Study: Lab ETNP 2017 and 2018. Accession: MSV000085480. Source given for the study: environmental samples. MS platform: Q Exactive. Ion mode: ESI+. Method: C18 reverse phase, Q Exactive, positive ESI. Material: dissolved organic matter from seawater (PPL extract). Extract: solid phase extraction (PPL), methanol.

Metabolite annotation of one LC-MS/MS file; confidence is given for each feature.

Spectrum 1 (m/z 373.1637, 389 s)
183.1177:4[C14H15+] 197.1332:4[C15H17+] 267.1390:6[C18H19O2+] 281.1530:5[C19H21O2+ (loss of C2H4O4)] 309.1486:6[C20H21O3+ (loss of CH2O2 + H2O)] 327.1587:8[C20H23O4+ (loss of CH2O2)] 327.1960:5 355.1538:11[C21H23O5+ (loss of H2O)] 355.1916:7 373.1634:100[precursor]
ID: Composition C21H25O6+; not identified further. May be an in-source fragment. Estimated probability 0.92.

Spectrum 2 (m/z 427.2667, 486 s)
101.0597:11[C5H9O2+] 102.0630:4 107.0856:1[C8H11+] 135.0806:1[C9H11O+] 161.0970:1[C11H13O+] 173.0957:1[C12H13O+] 209.1324:1[C16H17+] 234.1120:1 381.1651:1 427.2659:100[precursor]
ID: C21H40NaO7+; most likely C21H40O7 as [M+Na]+. No structure assigned. Likely class: Fatty Acyls. Another ion of the same compound would help confirm this. Estimated probability 0.91.

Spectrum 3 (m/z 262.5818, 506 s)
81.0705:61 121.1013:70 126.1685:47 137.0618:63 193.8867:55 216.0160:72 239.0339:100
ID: No annotation.

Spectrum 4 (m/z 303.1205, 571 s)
81.0700:4[C6H9+] 95.0855:5[C7H11+] 105.0699:4[C8H9+] 107.0854:4[C8H11+] 113.0598:9[C6H9O2+] 115.0756:9[C6H11O2+] 119.0859:4[C9H11+] 175.1484:4[C13H19+] 285.1856:8 303.1210:100[precursor]
ID: C15H20NaO5+; most likely C15H20O5 as [M+Na]+. No structure assigned. Estimated probability 0.94.

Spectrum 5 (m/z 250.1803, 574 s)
115.0751:5[C6H11O2+] 151.0992:4[C9H13NO+•] 157.1221:2[C9H17O2+ (loss of C6H7N)] 163.0278:5 176.1070:22[C11H14NO+ (loss of C4H10O)] 181.0381:2 186.0428:2 194.1176:20[C11H16NO2+ (loss of C4H8)] 232.1701:4[C15H22NO+ (loss of H2O)] 250.1803:100[precursor]
ID: C15H24NO2+; most likely C15H23NO2 as [M+H]+. No structure assigned. Estimated probability 0.80.

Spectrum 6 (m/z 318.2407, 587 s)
88.0758:1 113.0598:47[C6H9O2+] 270.2789:4 277.1800:1 283.1696:1 301.1813:1 318.2410:100[precursor]
ID: Composition C18H33NNaO2+; not identified further. Another ion of the same compound would help confirm this. Estimated probability 0.98.

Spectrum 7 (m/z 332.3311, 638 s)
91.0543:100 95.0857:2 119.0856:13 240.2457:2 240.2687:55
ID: Unknown.

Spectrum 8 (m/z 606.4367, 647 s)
83.0494:17[C5H7O+] 163.1119:39[C11H15O+] 210.1856:35[C13H24NO+] 219.1747:85[C15H23O+] 230.2120:11[C13H28NO2+] 267.1232:19[C14H19O5+] 323.1859:100[C18H27O5+] 379.2490:29[C22H35O5+] 532.3635:36[C31H50NO6+ (loss of C4H10O)] 588.4271:15[C35H58NO6+ (loss of H2O)]
ID: C35H60NO7+; most likely C35H59NO7 as [M+H]+. No structure assigned. Estimated probability 0.79.

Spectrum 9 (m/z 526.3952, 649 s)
85.1014:27[C6H13+] 87.0442:17[C4H7O2+] 89.0599:72[C4H9O2+] 103.0391:100[C4H7O3+] 103.0754:24[C5H11O2+] 131.0705:7[C6H11O3+] 133.0861:38[C6H13O3+] 147.0653:10[C6H11O4+] 177.1124:11[C8H17O4+] 257.2479:7[C16H33O2+]
ID: C26H56NO9+; most likely C26H52O9 as [M+NH4]+. No structure assigned. Estimated probability 0.96.
Structure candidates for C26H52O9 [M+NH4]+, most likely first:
- CCCCCCCCCCCCOCCOCCOCCOCCOCCOCCOCC(=O)O 0.18
- none of these 0.82

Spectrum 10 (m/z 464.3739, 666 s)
81.0703:3 95.0855:3 109.1012:6[C8H13+] 135.1168:2 154.1227:23[C9H16NO+] 171.1380:100[C10H19O2+] 179.1067:5[C11H15O2+] 186.1490:40[C10H20NO2+]
ID: Tentative composition C28H50NO4+. Estimated probability 0.89.

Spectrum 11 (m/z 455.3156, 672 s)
109.1013:13[C8H13+] 257.1170:19[C16H17O3+] 259.1332:12[C16H19O3+] 313.1799:38[C20H25O3+] 315.1960:11[C20H27O3+] 343.1907:34[C21H27O4+] 353.2480:29[C24H33O2+] 369.2426:88[C24H33O3+ (loss of C5H10O)] 399.2533:21[C25H35O4+ (loss of C4H8)] 455.3160:100[precursor]
ID: Tentative composition C29H43O4+. Estimated probability 0.87.

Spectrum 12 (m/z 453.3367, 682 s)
85.1014:15[C6H13+] 89.0598:97 90.0630:19 133.0860:45 134.0893:15 239.1487:15 311.2011:27[C21H27O2+] 367.2633:100[C25H35O2+ (loss of C5H10O)] 436.3713:30 453.3377:43[precursor]
ID: Composition C30H45O3+; not identified further. Estimated probability 0.94.
